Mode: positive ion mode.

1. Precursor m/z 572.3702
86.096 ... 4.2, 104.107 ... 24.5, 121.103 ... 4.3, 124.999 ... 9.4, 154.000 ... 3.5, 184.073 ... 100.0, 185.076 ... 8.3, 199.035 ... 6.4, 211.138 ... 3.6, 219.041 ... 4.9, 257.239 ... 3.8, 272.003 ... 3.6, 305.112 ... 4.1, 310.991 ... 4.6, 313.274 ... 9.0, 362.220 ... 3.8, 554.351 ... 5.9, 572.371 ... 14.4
Lipid: LPC 22:4 (C30H54NO7P, [M+H]+). tR 7.0 min.

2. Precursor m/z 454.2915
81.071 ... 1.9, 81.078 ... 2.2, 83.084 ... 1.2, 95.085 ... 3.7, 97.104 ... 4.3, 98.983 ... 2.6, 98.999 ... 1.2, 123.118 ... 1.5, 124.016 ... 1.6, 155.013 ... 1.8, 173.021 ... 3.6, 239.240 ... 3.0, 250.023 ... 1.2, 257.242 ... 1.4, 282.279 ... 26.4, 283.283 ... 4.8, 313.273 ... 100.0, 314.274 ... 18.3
LPE 16:0, C21H44NO7P, [M+H]+; lysophosphatidylethanolamine by its class-specific fragments. tR 6.7 min.

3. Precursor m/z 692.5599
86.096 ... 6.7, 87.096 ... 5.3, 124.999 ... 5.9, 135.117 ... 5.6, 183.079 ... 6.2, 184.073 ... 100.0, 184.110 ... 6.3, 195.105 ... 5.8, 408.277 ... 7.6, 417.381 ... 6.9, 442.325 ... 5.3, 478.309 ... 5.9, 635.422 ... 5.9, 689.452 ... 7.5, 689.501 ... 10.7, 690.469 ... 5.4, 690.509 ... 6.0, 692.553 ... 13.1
[M+H]+ of PC O-30:0, C38H78NO7P (rule-based lipid annotation). tR 9.0 min.

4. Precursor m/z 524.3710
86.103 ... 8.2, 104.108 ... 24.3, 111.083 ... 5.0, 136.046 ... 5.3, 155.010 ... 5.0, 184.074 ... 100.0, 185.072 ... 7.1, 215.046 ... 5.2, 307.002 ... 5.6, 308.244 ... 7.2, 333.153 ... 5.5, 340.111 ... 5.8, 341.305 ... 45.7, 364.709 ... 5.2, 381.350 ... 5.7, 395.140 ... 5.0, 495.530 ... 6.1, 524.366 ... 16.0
LPC 18:0, C26H54NO7P, [M+H]+; lysophosphatidylcholine by its class-specific fragments. tR 7.7 min.

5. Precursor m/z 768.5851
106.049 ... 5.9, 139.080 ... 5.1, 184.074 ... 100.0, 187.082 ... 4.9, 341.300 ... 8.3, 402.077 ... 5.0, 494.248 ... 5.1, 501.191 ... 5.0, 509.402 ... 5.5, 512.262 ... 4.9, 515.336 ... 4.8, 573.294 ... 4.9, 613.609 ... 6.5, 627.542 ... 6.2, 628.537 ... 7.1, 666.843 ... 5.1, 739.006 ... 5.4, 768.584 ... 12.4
Lipid: PC O-36:4 (C44H82NO7P, [M+H]+). tR 7.6 min.

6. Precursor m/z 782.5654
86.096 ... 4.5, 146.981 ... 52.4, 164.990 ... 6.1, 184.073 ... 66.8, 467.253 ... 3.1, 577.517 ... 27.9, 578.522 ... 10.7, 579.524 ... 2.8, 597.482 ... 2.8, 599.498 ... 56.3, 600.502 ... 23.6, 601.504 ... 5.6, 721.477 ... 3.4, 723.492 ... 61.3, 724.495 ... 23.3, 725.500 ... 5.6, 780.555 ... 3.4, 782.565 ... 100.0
Composition C42H82NNaO8P+; not identified further. Estimated probability 0.97. tR 9.1 min.

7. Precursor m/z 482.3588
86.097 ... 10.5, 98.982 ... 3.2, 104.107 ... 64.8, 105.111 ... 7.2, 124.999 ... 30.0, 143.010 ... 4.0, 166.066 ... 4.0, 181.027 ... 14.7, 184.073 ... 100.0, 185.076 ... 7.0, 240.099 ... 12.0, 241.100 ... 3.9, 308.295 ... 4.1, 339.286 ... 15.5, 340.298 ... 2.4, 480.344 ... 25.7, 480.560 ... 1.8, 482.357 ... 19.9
Tentative: LPC O-16:0 (C24H52NO6P, [M+H]+). tR 6.9 min.

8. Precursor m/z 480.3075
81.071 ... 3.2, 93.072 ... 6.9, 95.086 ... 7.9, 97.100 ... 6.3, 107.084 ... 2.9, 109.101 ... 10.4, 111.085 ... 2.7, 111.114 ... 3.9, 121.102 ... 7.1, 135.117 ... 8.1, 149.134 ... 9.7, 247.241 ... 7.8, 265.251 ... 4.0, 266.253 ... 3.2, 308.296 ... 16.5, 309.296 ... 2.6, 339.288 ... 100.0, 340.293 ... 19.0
LPE 18:1, C23H46NO7P, [M+H]+; lysophosphatidylethanolamine by its class-specific fragments. tR 6.7 min.

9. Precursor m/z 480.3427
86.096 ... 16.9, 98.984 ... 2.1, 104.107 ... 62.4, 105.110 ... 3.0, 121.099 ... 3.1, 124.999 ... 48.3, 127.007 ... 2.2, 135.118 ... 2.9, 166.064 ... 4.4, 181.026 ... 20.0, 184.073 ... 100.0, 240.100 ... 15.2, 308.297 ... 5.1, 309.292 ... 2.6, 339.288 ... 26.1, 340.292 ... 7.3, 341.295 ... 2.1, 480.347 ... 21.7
C24H51NO6P+; most likely C24H50NO6P as [M+H]+. No structure assigned. Likely class: Glycerophospholipids. Estimated probability 0.97. tR 6.9 min.

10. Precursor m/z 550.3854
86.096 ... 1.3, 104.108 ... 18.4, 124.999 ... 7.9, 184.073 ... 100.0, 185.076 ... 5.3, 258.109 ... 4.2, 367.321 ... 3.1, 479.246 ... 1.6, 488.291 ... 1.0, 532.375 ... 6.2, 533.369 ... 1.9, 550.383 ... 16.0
lysophosphatidylcholine; LPC 20:1; C28H56NO7P; [M+H]+. tR 7.5 min.

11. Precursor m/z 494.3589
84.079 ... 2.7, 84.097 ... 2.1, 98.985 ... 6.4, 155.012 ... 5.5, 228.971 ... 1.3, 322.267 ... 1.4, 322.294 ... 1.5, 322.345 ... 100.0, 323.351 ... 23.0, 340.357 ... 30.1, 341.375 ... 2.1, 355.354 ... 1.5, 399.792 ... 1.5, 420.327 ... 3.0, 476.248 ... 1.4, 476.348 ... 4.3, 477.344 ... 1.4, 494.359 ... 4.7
[M+H]+ of LPE O-20:1, C25H52NO6P; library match, given at the level the spectrum supports. tR 8.3 min.

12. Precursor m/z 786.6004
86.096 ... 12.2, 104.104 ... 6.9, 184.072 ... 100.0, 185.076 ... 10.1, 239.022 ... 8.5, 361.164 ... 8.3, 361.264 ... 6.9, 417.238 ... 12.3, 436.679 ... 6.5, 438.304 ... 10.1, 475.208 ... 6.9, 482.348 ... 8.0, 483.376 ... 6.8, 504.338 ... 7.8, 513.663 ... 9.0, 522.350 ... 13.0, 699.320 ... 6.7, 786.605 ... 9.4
Level 3: PC 36:2 | C44H84NO8P | [M+H]+. tR 6.8 min.

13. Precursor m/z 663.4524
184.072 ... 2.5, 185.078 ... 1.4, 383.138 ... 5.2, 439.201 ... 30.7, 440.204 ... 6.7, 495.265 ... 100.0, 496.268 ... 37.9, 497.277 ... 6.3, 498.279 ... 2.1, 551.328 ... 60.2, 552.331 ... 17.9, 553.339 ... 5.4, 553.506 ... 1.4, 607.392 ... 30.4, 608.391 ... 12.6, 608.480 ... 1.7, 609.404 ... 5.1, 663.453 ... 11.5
[M+H]+ of Tris(2,4-di-tert-butylphenyl)phosphate (C42H63O4P); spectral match. CC(C)(C)c1ccc(OP(=O)(Oc2ccc(C(C)(C)C)cc2C(C)(C)C)Oc2ccc(C(C)(C)C)cc2C(C)(C)C)c(C(C)(C)C)c1. tR 9.0 min.

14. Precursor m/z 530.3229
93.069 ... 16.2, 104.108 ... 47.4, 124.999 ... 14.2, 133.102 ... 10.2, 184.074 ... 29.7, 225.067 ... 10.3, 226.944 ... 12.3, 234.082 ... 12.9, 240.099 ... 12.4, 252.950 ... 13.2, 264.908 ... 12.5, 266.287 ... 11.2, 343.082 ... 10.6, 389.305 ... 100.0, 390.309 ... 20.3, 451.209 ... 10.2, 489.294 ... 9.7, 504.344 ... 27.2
Composition C27H49NO7P+; not identified further. Estimated probability 0.92. tR 6.9 min.

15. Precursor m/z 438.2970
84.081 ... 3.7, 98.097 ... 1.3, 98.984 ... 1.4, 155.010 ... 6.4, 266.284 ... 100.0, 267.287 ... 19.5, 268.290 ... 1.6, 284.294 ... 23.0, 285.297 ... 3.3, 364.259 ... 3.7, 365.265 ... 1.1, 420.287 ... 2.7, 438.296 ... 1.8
LPE O-16:1, C21H44NO6P, [M+H]+ (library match). tR 6.8 min.

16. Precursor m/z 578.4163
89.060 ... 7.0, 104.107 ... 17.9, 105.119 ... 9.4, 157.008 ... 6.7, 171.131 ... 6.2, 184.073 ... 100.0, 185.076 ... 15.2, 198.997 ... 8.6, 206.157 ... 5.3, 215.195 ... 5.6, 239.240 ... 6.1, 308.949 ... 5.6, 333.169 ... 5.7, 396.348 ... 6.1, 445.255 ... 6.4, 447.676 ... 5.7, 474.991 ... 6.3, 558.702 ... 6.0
LPC 22:1, C30H60NO7P, [M+H]+; lysophosphatidylcholine by its class-specific fragments. tR 8.3 min.

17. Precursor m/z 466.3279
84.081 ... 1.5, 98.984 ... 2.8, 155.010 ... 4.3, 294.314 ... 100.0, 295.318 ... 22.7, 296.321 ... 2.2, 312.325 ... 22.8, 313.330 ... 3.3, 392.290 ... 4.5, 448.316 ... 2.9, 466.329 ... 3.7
Composition C23H49NO6P+; not identified further. Estimated probability 1.00. tR 7.5 min.

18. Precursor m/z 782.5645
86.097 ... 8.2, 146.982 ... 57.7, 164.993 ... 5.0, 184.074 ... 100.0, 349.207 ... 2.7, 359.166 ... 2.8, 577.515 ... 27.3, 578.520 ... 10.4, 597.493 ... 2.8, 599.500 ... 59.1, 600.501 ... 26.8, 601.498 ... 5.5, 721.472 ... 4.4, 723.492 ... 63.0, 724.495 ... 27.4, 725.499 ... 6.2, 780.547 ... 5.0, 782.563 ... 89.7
Composition C42H82NNaO8P+; not identified further. Estimated probability 0.97. tR 8.5 min.

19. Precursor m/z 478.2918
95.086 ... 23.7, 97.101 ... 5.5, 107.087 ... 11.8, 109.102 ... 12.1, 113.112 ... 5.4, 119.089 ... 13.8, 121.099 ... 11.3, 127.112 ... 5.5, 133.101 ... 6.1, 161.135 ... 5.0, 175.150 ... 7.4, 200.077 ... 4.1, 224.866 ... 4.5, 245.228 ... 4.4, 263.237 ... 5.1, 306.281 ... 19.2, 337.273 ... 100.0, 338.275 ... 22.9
[M+H]+ of LPE 18:2, C23H44NO7P (rule-based lipid annotation). tR 6.4 min.

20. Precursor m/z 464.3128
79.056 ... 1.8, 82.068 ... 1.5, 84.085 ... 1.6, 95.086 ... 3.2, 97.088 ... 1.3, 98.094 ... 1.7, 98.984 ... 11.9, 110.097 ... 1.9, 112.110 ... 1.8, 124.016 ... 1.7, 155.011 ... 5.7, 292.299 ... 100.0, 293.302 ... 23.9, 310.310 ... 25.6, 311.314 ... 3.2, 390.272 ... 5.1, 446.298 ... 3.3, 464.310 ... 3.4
[M+H]+ of LPE O-18:2, C23H46NO6P; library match, given at the level the spectrum supports. tR 7.0 min.

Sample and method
Organism: Homo sapiens
Acquired on: maXis
Sample metadata: material: sputum; method: Bruker maXis Impact II, C18 reversed-phase LC-MS/MS; extract: ethyl acetate and methanol; clinical group: cystic fibrosis
Project: Longitudinal CF Sputum Samples
